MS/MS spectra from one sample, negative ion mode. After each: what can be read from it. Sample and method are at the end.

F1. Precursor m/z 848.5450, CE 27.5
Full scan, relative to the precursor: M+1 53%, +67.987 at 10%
* 806.365  0.146
* 727.057  0.193
* 708.461  0.155 [C39H67NO8P- loss of C8H12O2]
* 454.770  0.149
* 327.233  1.000
* 303.235  0.173 [C20H31O2-]
* 283.244  0.374 [C21H31-]
* 253.217  0.692 [C16H29O2-]
* 148.185  0.144
* 91.979  0.385
* 91.972  0.375
ID: C47H79NO10P-; most likely C46H78NO8P as [M+HCOO]-. No structure assigned. Class: Glycerophospholipids. Estimated probability 0.96. Eluted at 425 s.

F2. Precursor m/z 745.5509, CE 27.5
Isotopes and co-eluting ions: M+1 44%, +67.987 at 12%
* 685.530  1.000 [C38H74N2O6P- loss of C2H4O2]
* 168.044  0.391 [C4H11NO4P-]
* 91.975  0.036
* 78.959  0.128 [O3P-]
ID: Fragments are those of a sphingomyelin. Mass fits SM 34:2;O2, C39H77N2O6P, as [M+HCOO]-. Only the total of carbons and double bonds is known. Eluted at 433 s.

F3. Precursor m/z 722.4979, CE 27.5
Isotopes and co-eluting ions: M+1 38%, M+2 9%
* 662.479  0.111 [C35H69NO8P- loss of C2H4O2]
* 255.233  0.534 [C16H31O2-]
* 227.202  0.631 [C14H27O2-]
* 224.071  0.037
* 199.171  1.000 [C12H23O2-]
* 168.044  0.055 [C4H11NO4P-]
* 91.977  0.223
* 91.971  0.073
* 81.927  0.031
* 57.080  0.028
ID: Level 3: PC 28:0 | C36H72NO8P | [M+HCOO]-. Sum composition; the individual chains are not resolved. Eluted at 425 s.

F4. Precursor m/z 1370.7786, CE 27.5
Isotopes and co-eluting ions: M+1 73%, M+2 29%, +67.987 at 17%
* 1370.783  0.771 [C65H116N3O27- precursor]
* 1063.691  0.317
* 965.752  0.060
* 860.610  0.115
* 800.347  0.057
* 536.508  0.108
* 356.341  0.057
* 306.084  1.000 [C11H16NO9-]
* 212.010  0.052
* 202.072  0.059 [C8H12NO5-]
* 186.041  0.076 [C7H8NO5-]
* 161.046  0.066 [C6H9O5-]
* 158.047  0.294 [C6H8NO4-]
* 154.052  0.088 [C7H8NO3-]
* 119.037  0.059
* 116.037  0.097
* 113.026  0.071 [C5H5O3-]
* 101.025  0.153 [C4H5O3-]
ID: The ion is C65H116N3O27-. Class: Sphingolipids. Estimated probability 0.93. Eluted at 425 s.

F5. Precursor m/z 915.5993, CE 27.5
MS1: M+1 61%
* 915.596  0.211 [C56H83O10- precursor]
* 775.899  0.134
* 697.431  0.223 [C41H61O9-]
* 607.401  0.767 [C38H55O6-]
* 590.570  0.133
* 553.106  0.181
* 479.269  0.276 [C26H39O8-]
* 389.233  0.531 [C23H33O5-]
* 277.181  1.000 [C17H25O3-]
* 245.251  0.130 [C15H33O2-]
* 205.160  0.204 [C14H21O-]
* 91.976  0.661
ID: C56H83O10-; most likely C56H84O10 as [M-H]-. No structure assigned. Class: Benzene and substituted derivatives. Estimated probability 0.90. Eluted at 429 s.
Candidates for C56H84O10 [M-H]-, with the chance of each: CC(C)(C)c1cc(CCC(=O)OCC(CO)(COC(=O)CCc2cc(C(C)(C)C)c(O)c(C(C)(C)C)c2)COC(=O)CCc2cc(C(C)(C)C)c(O)c(C(C)(C)C)c2)cc(C(C)(C)C)c1O 46%; none of these 54%

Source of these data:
Instrument: Thermo Q Exactive Orbitrap
Study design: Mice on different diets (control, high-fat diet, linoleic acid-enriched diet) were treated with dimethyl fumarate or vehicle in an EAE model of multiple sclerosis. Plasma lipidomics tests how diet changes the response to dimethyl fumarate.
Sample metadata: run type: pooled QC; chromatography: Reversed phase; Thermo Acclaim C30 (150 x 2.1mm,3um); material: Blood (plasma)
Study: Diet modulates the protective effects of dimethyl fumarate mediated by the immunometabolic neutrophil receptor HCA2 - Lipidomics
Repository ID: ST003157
